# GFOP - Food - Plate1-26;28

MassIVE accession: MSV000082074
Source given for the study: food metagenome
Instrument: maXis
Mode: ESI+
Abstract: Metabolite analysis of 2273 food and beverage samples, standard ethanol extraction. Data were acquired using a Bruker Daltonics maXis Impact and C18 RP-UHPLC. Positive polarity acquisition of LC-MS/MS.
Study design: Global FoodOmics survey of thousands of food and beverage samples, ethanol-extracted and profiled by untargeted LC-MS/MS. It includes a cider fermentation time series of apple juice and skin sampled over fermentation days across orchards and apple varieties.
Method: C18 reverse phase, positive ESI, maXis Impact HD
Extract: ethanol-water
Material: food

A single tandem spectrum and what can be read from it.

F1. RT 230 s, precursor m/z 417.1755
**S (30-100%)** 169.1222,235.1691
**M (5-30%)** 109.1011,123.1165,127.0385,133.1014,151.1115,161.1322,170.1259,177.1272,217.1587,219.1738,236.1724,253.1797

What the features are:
F1 (417.1755): Level 4: C19H29O10+.
Peak assignments: 109.1011 = C8H13+; 123.1165 = C9H15+; 127.0385 = C6H7O3+; 133.1014 = C10H13+; 151.1115 = C10H15O+; 161.1322 = C12H17+; 169.1222 = C10H17O2+; 177.1272 = C12H17O+; 217.1587 = C15H21O+; 219.1738 = C15H23O+ (C4H6O9 lost); 235.1691 = C15H23O2+ (C4H6O8 lost); 253.1797 = C15H25O3+ (C4H4O7 lost)
